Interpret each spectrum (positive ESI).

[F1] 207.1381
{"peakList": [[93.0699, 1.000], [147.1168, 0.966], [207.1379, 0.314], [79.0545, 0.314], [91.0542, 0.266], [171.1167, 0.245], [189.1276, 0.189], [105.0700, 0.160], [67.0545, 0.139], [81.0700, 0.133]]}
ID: Ion formula C13H19O2+; adduct and structure open. RT 293 s.
Annotated peaks: m/z 207.1379 precursor; m/z 189.1276 C13H17O+ loss of H2O; m/z 171.1167 C13H15+ loss of 2 H2O; m/z 147.1168 C11H15+ loss of C2H4O2; m/z 105.0700 C8H9+; m/z 93.0699 C7H9+; m/z 91.0542 C7H7+; m/z 81.0700 C6H9+; m/z 79.0545 C6H7+; m/z 67.0545 C5H7+

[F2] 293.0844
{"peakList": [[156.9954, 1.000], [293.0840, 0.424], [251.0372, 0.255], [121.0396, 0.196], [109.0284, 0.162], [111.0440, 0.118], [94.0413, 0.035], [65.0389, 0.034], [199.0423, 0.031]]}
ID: [M+H]+ of C15H16O4S: 4-((4-Isopropoxyphenyl)sulfonyl)phenol, CC(C)Oc1ccc(S(=O)(=O)c2ccc(O)cc2)cc1. Likely class: Benzene and substituted derivatives. RT 300 s.
Annotated peaks: m/z 293.0840 precursor; m/z 251.0372 C12H11O4S+ loss of C3H6; m/z 156.9954 C6H5O3S+ (piece *S(=O)(=O)c1ccc(O)cc1); m/z 111.0440 C6H7O2+; m/z 109.0284 C6H5O2+
Candidates for C15H16O4S [M+H]+, with the chance of each: 4-((4-Isopropoxyphenyl)sulfonyl)phenol, CC(C)Oc1ccc(S(=O)(=O)c2ccc(O)cc2)cc1: 91%; something else: 9%

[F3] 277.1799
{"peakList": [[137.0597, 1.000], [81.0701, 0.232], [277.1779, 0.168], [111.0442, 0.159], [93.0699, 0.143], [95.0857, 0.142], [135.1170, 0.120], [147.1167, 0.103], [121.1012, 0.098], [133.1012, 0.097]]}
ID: Ion formula C17H25O3+; adduct and structure open. RT 303 s.
Annotated peaks: m/z 277.1779 precursor; m/z 147.1167 C11H15+; m/z 137.0597 C8H9O2+; m/z 135.1170 C10H15+; m/z 133.1012 C10H13+; m/z 121.1012 C9H13+; m/z 111.0442 C6H7O2+; m/z 95.0857 C7H11+; m/z 93.0699 C7H9+; m/z 81.0701 C6H9+

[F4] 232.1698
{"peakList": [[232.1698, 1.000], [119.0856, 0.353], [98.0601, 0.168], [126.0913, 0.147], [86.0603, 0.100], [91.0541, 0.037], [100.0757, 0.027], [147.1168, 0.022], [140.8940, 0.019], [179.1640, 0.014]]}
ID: Ion formula C15H22NO+; adduct and structure open. Likely class: Benzene and substituted derivatives. RT 308 s.
Annotated peaks: m/z 232.1698 precursor; m/z 147.1168 C11H15+ loss of C4H7NO; m/z 126.0913 C7H12NO+; m/z 119.0856 C9H11+; m/z 100.0757 C5H10NO+; m/z 98.0601 C5H8NO+; m/z 91.0541 C7H7+; m/z 86.0603 C4H8NO+

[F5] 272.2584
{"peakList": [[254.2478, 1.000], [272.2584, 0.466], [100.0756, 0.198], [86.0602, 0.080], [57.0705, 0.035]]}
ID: Ion C16H34NO2+, likely [M+H]+ of C16H33NO2; structure open. RT 311 s.
Annotated peaks: m/z 272.2584 precursor; m/z 254.2478 C16H32NO+ loss of H2O; m/z 100.0756 C5H10NO+; m/z 86.0602 C4H8NO+
Candidates for C16H33NO2 [M+H]+, with the chance of each: CCCCCCCCCCCCN1CCOC(O)C1 (in silico): 11%; something else: 89%

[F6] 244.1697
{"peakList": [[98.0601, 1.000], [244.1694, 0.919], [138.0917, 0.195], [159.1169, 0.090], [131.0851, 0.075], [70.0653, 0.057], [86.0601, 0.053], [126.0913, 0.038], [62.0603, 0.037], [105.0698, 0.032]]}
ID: Ion formula probably C16H22NO+. RT 317 s.
Annotated peaks: m/z 244.1694 precursor; m/z 159.1169 C12H15+ loss of C4H7NO; m/z 138.0917 C8H12NO+; m/z 131.0851 C10H11+; m/z 98.0601 C5H8NO+; m/z 86.0601 C4H8NO+; m/z 70.0653 C4H8N+

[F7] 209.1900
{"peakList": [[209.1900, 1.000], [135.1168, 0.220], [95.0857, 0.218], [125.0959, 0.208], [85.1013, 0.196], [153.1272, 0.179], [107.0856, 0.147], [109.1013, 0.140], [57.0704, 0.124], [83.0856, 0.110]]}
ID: Ion formula C14H25O+; adduct and structure open. RT 321 s.
Annotated peaks: m/z 209.1900 precursor; m/z 153.1272 C10H17O+ loss of C4H8; m/z 135.1168 C10H15+ loss of C4H10O; m/z 125.0959 C8H13O+ loss of C6H12; m/z 109.1013 C8H13+; m/z 107.0856 C8H11+; m/z 95.0857 C7H11+; m/z 85.1013 C6H13+; m/z 83.0856 C6H11+; m/z 57.0704 C4H9+

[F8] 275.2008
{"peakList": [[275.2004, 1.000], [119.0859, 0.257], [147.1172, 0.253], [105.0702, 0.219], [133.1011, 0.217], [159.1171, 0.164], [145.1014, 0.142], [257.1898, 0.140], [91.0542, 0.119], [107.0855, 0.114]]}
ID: Ion formula C18H27O2+; adduct and structure open. Likely class: Fatty Acyls. RT 326 s.
Annotated peaks: m/z 275.2004 precursor; m/z 257.1898 C18H25O+ loss of H2O; m/z 159.1171 C12H15+; m/z 147.1172 C11H15+; m/z 145.1014 C11H13+; m/z 133.1011 C10H13+; m/z 119.0859 C9H11+; m/z 107.0855 C8H11+; m/z 105.0702 C8H9+; m/z 91.0542 C7H7+

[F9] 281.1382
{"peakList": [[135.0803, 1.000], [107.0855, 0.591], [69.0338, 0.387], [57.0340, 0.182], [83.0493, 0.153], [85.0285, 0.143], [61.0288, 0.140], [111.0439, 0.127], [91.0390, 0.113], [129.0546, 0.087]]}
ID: Ion formula C15H21O5+; adduct and structure open. RT 333 s.
Annotated peaks: m/z 135.0803 C9H11O+; m/z 129.0546 C6H9O3+; m/z 111.0439 C6H7O2+; m/z 107.0855 C8H11+; m/z 91.0390 C3H7O3+; m/z 85.0285 C4H5O2+; m/z 83.0493 C5H7O+; m/z 69.0338 C4H5O+; m/z 61.0288 C2H5O2+; m/z 57.0340 C3H5O+
Candidates for C15H22O6 [M+H-H2O]+, with the chance of each: Cc1ccc(C2OC(CO)C(O)C(C(O)CO)O2)cc1C: 27%; Cc1ccc(C2OCC(O)C(C(O)C(O)CO)O2)cc1C: 9%; Cc1ccc(C2OCC(O)C(C(O)C(O)CO)O2)c(C)c1: 7%; something else: 57%

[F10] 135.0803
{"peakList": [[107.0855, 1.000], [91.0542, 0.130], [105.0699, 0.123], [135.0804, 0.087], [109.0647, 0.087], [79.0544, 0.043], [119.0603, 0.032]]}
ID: Ion formula C9H11O+; adduct and structure open. Likely class: Benzene and substituted derivatives. RT 333 s.
Annotated peaks: m/z 135.0804 precursor; m/z 109.0647 C7H9O+ loss of C2H2; m/z 107.0855 C8H11+ loss of CO; m/z 105.0699 C8H9+ loss of CH2O; m/z 91.0542 C7H7+ loss of C2H4O; m/z 79.0544 C6H7+ loss of C3H4O

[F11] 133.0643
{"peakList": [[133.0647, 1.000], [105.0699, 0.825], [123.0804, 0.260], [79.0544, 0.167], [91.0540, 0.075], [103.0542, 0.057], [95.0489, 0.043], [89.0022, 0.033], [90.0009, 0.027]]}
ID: Ion formula C9H9O+; adduct and structure open. Likely class: Benzene and substituted derivatives. RT 335 s.
Annotated peaks: m/z 133.0647 precursor; m/z 105.0699 C8H9+ loss of CO; m/z 103.0542 C8H7+ loss of CH2O; m/z 95.0489 C6H7O+ loss of C3H2; m/z 91.0540 C7H7+ loss of C2H2O; m/z 79.0544 C6H7+ loss of C3H2O

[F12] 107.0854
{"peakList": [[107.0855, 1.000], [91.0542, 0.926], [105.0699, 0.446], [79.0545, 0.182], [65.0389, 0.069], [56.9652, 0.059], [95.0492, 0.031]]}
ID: Ion formula C8H11+; adduct and structure open. RT 336 s.
Annotated peaks: m/z 107.0855 precursor; m/z 91.0542 C7H7+ loss of CH4; m/z 79.0545 C6H7+ loss of C2H4; m/z 65.0389 C5H5+ loss of C3H6
Candidates for C8H12O [M+H-H2O]+, with the chance of each: 2,5-dimethylcyclohexa-2,4-dien-1-ol, CC1=CC=C(C)C(O)C1: 7%; 1,5-dimethylcyclohexa-2,4-dien-1-ol, CC1=CC=CC(C)(O)C1: 6%; 1,4-dimethylcyclohexa-2,4-dien-1-ol, CC1=CCC(C)(O)C=C1: 5%; something else: 82%

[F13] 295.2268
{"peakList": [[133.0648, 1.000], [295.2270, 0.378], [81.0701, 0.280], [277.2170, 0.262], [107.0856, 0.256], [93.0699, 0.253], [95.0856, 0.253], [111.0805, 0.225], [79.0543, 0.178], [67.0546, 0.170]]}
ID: Ion formula C18H31O3+; adduct and structure open. RT 339 s.
Annotated peaks: m/z 295.2270 precursor; m/z 277.2170 C18H29O2+ loss of H2O; m/z 133.0648 C9H9O+; m/z 111.0805 C7H11O+; m/z 107.0856 C8H11+; m/z 95.0856 C7H11+; m/z 93.0699 C7H9+; m/z 81.0701 C6H9+; m/z 79.0543 C6H7+; m/z 67.0546 C5H7+

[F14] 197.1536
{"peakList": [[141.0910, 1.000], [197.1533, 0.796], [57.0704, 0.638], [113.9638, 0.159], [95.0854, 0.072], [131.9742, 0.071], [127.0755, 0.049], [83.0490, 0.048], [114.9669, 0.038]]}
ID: Ion C12H21O2+, likely [M+H]+ of C12H20O2; structure open. RT 345 s.
Annotated peaks: m/z 197.1533 precursor; m/z 141.0910 C8H13O2+ loss of C4H8; m/z 127.0755 C7H11O2+ loss of C5H10; m/z 95.0854 C7H11+; m/z 83.0490 C5H7O+; m/z 57.0704 C4H9+
Candidates for C12H20O2 [M+H]+, with the chance of each: 2-tert-butyl-5,5-dimethylcyclohexane-1,3-dione, CC1(C)CC(=O)C(C(C)(C)C)C(=O)C1: 44%; 5,5-dimethyl-3-(2-methylpropoxy)cyclohex-2-en-1-one, CC(C)COC1=CC(=O)CC(C)(C)C1: 6%; something else: 50%

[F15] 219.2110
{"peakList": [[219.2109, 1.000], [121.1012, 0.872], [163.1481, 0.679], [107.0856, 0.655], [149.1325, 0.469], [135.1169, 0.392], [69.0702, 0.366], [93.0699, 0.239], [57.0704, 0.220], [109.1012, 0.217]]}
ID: Ion formula C16H27+; adduct and structure open. RT 368 s.
Annotated peaks: m/z 219.2109 precursor; m/z 163.1481 C12H19+ loss of C4H8; m/z 149.1325 C11H17+ loss of C5H10; m/z 135.1169 C10H15+ loss of C6H12; m/z 121.1012 C9H13+ loss of C7H14; m/z 109.1012 C8H13+; m/z 107.0856 C8H11+; m/z 93.0699 C7H9+; m/z 69.0702 C5H9+; m/z 57.0704 C4H9+

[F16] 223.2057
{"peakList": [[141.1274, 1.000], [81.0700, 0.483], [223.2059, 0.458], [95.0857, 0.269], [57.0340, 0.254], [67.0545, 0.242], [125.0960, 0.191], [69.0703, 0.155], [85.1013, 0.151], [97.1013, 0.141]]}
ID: Ion formula C15H27O+; adduct and structure open. RT 370 s.
Annotated peaks: m/z 223.2059 precursor; m/z 141.1274 C9H17O+ loss of C6H10; m/z 125.0960 C8H13O+ loss of C7H14; m/z 97.1013 C7H13+; m/z 95.0857 C7H11+; m/z 85.1013 C6H13+; m/z 81.0700 C6H9+; m/z 69.0703 C5H9+; m/z 67.0545 C5H7+; m/z 57.0340 C3H5O+

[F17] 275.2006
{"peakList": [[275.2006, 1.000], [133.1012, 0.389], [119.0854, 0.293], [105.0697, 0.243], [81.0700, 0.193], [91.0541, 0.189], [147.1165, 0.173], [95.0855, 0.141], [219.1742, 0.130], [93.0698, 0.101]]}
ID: Ion formula C18H27O2+; adduct and structure open. Likely class: Fatty Acyls. RT 371 s.
Annotated peaks: m/z 275.2006 precursor; m/z 219.1742 C15H23O+ loss of C3H4O; m/z 147.1165 C11H15+; m/z 133.1012 C10H13+; m/z 119.0854 C9H11+; m/z 105.0697 C8H9+; m/z 95.0855 C7H11+; m/z 93.0698 C7H9+; m/z 91.0541 C7H7+; m/z 81.0700 C6H9+

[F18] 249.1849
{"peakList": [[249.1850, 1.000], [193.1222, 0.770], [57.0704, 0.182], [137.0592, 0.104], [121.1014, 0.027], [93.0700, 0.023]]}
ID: Ion formula C16H25O2+; adduct and structure open. RT 381 s.
Annotated peaks: m/z 249.1850 precursor; m/z 193.1222 C12H17O2+ loss of C4H8; m/z 137.0592 C8H9O2+; m/z 57.0704 C4H9+

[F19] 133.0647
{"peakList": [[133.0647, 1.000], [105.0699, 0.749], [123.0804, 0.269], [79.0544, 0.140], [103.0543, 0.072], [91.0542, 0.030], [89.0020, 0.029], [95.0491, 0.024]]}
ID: Ion formula C9H9O+; adduct and structure open. Likely class: Benzene and substituted derivatives. RT 381 s.
Annotated peaks: m/z 133.0647 precursor; m/z 105.0699 C8H9+ loss of CO; m/z 103.0543 C8H7+ loss of CH2O; m/z 91.0542 C7H7+ loss of C2H2O; m/z 79.0544 C6H7+ loss of C3H2O

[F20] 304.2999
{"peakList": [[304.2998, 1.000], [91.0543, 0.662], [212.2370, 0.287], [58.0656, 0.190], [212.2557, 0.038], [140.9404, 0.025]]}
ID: Benzododecinium, CCCCCCCCCCCC[N+](C)(C)Cc1ccccc1 or a close isomer (C21H38N, [M]+). Likely class: Benzene and substituted derivatives. RT 382 s.
Annotated peaks: m/z 304.2998 precursor; m/z 212.2370 C14H30N+ loss of C7H8; m/z 91.0543 C7H7+; m/z 58.0656 C3H8N+
Candidates for C21H38N [M]+, with the chance of each: Benzododecinium, CCCCCCCCCCCC[N+](C)(C)Cc1ccccc1: 97%; something else: 3%

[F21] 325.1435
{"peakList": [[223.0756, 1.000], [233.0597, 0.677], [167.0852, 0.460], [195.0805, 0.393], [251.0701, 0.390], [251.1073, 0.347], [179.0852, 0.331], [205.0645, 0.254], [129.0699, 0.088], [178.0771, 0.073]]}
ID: Ion formula C20H21O4+; adduct and structure open. RT 383 s.
Annotated peaks: m/z 251.1073 C17H15O2+ loss of C3H6O2; m/z 251.0701 C16H11O3+ loss of C4H10O; m/z 223.0756 C15H11O2+; m/z 205.0645 C15H9O+; m/z 195.0805 C14H11O+; m/z 179.0852 C14H11+; m/z 167.0852 C13H11+; m/z 129.0699 C10H9+

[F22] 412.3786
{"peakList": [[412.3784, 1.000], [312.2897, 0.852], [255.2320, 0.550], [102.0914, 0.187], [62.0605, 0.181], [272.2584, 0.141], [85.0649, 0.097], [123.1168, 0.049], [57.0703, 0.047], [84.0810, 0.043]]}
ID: Ion C25H50NO3+, likely [M+H]+ of C25H49NO3; structure open. Likely class: Fatty Acyls. RT 391 s.
Annotated peaks: m/z 412.3784 precursor; m/z 312.2897 C19H38NO2+; m/z 272.2584 C16H34NO2+; m/z 255.2320 C16H31O2+; m/z 123.1168 C9H15+; m/z 102.0914 C5H12NO+; m/z 85.0649 C5H9O+; m/z 84.0810 C5H10N+; m/z 62.0605 C2H8NO+; m/z 57.0703 C4H9+
Candidates for C25H49NO3 [M+H]+, with the chance of each: CCCCCCCCCCCCCC(=O)OCCN1C(C)(C)CC(O)CC1(C)C (in silico): 18%; something else: 82%

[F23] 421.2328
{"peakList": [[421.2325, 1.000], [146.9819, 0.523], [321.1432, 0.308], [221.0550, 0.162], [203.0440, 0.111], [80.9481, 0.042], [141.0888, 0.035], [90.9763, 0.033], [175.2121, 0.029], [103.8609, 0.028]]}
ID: Ion C18H39NaO7P+, likely [M+Na]+ of C18H39O7P; structure open. Likely class: Organic phosphoric acids and derivatives. RT 393 s.
Annotated peaks: m/z 421.2325 precursor; m/z 321.1432 C12H27NaO6P+; m/z 221.0550 C6H15NaO5P+; m/z 203.0440 C6H13NaO4P+; m/z 146.9819 C2H5NaO4P+; m/z 141.0888 C6H14NaO2+
Candidates for C18H39O7P [M+Na]+, with the chance of each: Tri(butoxyethyl)phosphate, CCCCOCCOP(=O)(OCCOCCCC)OCCOCCCC: 17%; something else: 83%

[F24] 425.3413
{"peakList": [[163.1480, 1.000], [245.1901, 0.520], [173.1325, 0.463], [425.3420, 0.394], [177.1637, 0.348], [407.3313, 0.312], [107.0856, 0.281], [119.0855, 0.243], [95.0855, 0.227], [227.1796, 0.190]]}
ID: Ion formula C29H45O2+; adduct and structure open. RT 413 s.
Annotated peaks: m/z 425.3420 precursor; m/z 407.3313 C29H43O+ loss of H2O; m/z 245.1901 C17H25O+; m/z 227.1796 C17H23+; m/z 177.1637 C13H21+; m/z 173.1325 C13H17+; m/z 163.1480 C12H19+; m/z 119.0855 C9H11+; m/z 107.0856 C8H11+; m/z 95.0855 C7H11+
Candidates for C29H44O2 [M+H]+, with the chance of each: CC1CCC2(C)CCC3(C)C(=CC(=O)C4C5(C)CCC(=O)C(C)C5CCC43C)C2C1C: 8%; CC1(C)CCC2C(=O)CC3(C)C(=C2C1)C=CC1C2(C)CCC(O)C(C)(C)C2CCC13C: 8%; something else: 84%

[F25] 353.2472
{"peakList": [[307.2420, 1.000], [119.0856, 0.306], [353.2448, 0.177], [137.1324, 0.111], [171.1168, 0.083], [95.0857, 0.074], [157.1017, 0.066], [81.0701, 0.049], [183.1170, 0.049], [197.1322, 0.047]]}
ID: Ion formula C24H33O2+; adduct and structure open. RT 414 s.
Annotated peaks: m/z 353.2448 precursor; m/z 307.2420 C23H31+ loss of CH2O2; m/z 197.1322 C15H17+; m/z 183.1170 C14H15+; m/z 171.1168 C13H15+; m/z 157.1017 C12H13+; m/z 137.1324 C10H17+; m/z 119.0856 C9H11+; m/z 95.0857 C7H11+; m/z 81.0701 C6H9+

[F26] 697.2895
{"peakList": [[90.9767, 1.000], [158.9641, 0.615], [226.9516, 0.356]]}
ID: Unassigned. RT 415 s.

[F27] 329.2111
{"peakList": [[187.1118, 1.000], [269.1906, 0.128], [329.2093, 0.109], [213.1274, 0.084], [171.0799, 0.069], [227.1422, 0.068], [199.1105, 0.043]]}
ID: Ion formula C21H29O3+; adduct and structure open. Likely class: Prenol lipids. RT 423 s.
Annotated peaks: m/z 329.2093 precursor; m/z 269.1906 C19H25O+ loss of C2H4O2; m/z 227.1422 C16H19O+; m/z 213.1274 C15H17O+; m/z 187.1118 C13H15O+; m/z 171.0799 C12H11O+

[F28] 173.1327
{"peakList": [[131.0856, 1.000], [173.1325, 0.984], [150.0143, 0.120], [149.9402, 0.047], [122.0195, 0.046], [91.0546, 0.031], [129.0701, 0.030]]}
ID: Ion formula C13H17+; adduct and structure open. RT 433 s.
Annotated peaks: m/z 173.1325 precursor; m/z 131.0856 C10H11+ loss of C3H6
Candidates, with the chance of each: 1,4,4-trimethyl-2,3-dihydronaphthalen-1-ol, CC1(C)CCC(C)(O)c2ccccc21 as [M+H-H2O]+: 17%; 1,1,6-Trimethyl-1,2-dihydronaphthalene, Cc1ccc2c(c1)C=CCC2(C)C as [M+H]+: 6%; 2-(5,6,7,8-tetrahydronaphthalen-2-yl)propan-2-ol, CC(C)(O)c1ccc2c(c1)CCCC2 as [M+H-H2O]+: 5%; something else: 72%

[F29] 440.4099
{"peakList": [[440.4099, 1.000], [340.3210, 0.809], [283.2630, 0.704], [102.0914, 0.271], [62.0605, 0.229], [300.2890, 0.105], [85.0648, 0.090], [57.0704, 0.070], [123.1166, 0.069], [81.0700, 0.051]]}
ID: Ion C27H54NO3+, likely [M+H]+ of C27H53NO3; structure open. Likely class: Fatty Acyls. RT 434 s.
Annotated peaks: m/z 440.4099 precursor; m/z 340.3210 C21H42NO2+; m/z 300.2890 C18H38NO2+; m/z 283.2630 C18H35O2+; m/z 123.1166 C9H15+; m/z 102.0914 C5H12NO+; m/z 85.0648 C5H9O+; m/z 81.0700 C6H9+; m/z 62.0605 C2H8NO+; m/z 57.0704 C4H9+
Candidates for C27H53NO3 [M+H]+, with the chance of each: CCCCCCCCCCCCCCCC(=O)OCCN1C(C)(C)CC(O)CC1(C)C (in silico): 20%; something else: 80%

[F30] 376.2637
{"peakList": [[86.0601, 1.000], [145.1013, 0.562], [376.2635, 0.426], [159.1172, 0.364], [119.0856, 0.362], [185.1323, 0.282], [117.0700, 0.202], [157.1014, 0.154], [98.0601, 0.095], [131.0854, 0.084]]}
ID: Ion formula probably C26H34NO+. RT 439 s.
Annotated peaks: m/z 376.2635 precursor; m/z 185.1323 C14H17+; m/z 159.1172 C12H15+; m/z 157.1014 C12H13+; m/z 145.1013 C11H13+; m/z 131.0854 C10H11+; m/z 119.0856 C9H11+; m/z 117.0700 C9H9+; m/z 98.0601 C5H8NO+; m/z 86.0601 C4H8NO+

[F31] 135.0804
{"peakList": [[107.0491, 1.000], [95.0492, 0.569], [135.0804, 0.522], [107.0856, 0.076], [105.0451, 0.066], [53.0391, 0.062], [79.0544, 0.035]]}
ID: Ion formula C9H11O+; adduct and structure open. Likely class: Phenol ethers. RT 445 s.
Annotated peaks: m/z 135.0804 precursor; m/z 107.0856 C8H11+ loss of CO; m/z 107.0491 C7H7O+ loss of C2H4; m/z 95.0492 C6H7O+ loss of C3H4; m/z 53.0391 C4H5+ loss of C5H6O

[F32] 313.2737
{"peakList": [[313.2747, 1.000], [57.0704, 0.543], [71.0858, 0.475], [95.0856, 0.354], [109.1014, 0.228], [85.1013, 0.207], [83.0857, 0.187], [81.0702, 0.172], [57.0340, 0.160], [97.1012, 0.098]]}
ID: Ion formula C19H37O3+; adduct and structure open. Likely class: Glycerolipids. RT 467 s.
Annotated peaks: m/z 313.2747 precursor; m/z 109.1014 C8H13+; m/z 97.1012 C7H13+; m/z 95.0856 C7H11+; m/z 85.1013 C6H13+; m/z 83.0857 C6H11+; m/z 81.0702 C6H9+; m/z 71.0858 C5H11+; m/z 57.0704 C4H9+; m/z 57.0340 C3H5O+

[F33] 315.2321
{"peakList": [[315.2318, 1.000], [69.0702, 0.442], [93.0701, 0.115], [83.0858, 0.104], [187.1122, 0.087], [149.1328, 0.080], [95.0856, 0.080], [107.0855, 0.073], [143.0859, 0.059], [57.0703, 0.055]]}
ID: Ion formula C21H31O2+; adduct and structure open. RT 467 s.
Annotated peaks: m/z 315.2318 precursor; m/z 187.1122 C13H15O+; m/z 149.1328 C11H17+; m/z 143.0859 C11H11+; m/z 107.0855 C8H11+; m/z 95.0856 C7H11+; m/z 93.0701 C7H9+; m/z 83.0858 C6H11+; m/z 69.0702 C5H9+; m/z 57.0703 C4H9+

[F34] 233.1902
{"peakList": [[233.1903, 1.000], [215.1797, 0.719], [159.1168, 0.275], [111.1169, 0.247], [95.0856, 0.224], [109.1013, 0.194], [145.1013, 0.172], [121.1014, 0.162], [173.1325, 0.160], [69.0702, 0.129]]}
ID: Ion formula C16H25O+; adduct and structure open. RT 489 s.
Annotated peaks: m/z 233.1903 precursor; m/z 215.1797 C16H23+ loss of H2O; m/z 173.1325 C13H17+ loss of C3H8O; m/z 159.1168 C12H15+ loss of C4H10O; m/z 145.1013 C11H13+ loss of C5H12O; m/z 121.1014 C9H13+; m/z 111.1169 C8H15+; m/z 109.1013 C8H13+; m/z 95.0856 C7H11+; m/z 69.0702 C5H9+

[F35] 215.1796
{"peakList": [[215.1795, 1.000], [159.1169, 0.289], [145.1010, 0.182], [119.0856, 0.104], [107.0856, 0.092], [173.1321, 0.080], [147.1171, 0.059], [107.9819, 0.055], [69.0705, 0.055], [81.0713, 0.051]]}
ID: Ion formula C16H23+; adduct and structure open. RT 491 s.
Annotated peaks: m/z 215.1795 precursor; m/z 173.1321 C13H17+ loss of C3H6; m/z 159.1169 C12H15+ loss of C4H8; m/z 147.1171 C11H15+ loss of C5H8; m/z 145.1010 C11H13+ loss of C5H10; m/z 119.0856 C9H11+ loss of C7H12; m/z 107.0856 C8H11+; m/z 69.0705 C5H9+

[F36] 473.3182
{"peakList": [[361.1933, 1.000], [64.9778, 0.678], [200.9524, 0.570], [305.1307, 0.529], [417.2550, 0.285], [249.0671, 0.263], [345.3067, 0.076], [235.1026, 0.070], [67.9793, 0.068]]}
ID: No annotation. RT 547 s.

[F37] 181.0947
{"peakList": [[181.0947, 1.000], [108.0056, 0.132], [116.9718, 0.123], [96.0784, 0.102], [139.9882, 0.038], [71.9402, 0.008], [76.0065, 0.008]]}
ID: Ion C7H14N2NaO2+, likely [M+Na]+ of C7H14N2O2; structure open. RT 703 s.
Annotated peaks: m/z 181.0947 precursor; m/z 108.0056 C3H3NNaO2+ loss of C4H11N; m/z 96.0784 C4H11NNa+ loss of C3H3NO2
Candidates for C7H14N2O2 [M+Na]+, with the chance of each: N-(diethylcarbamoyl)acetamide, CCN(CC)C(=O)NC(C)=O: 25%; something else: 75%

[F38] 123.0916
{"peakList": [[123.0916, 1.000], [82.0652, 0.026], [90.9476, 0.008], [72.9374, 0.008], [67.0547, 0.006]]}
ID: Ion formula C7H11N2+; adduct and structure open. RT 706 s.
Annotated peaks: m/z 123.0916 precursor; m/z 82.0652 C5H8N+ loss of C2H3N; m/z 67.0547 C5H7+ loss of C2H4N2

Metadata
Source given for the study: environmental samples
Instrument: Q Exactive
Method: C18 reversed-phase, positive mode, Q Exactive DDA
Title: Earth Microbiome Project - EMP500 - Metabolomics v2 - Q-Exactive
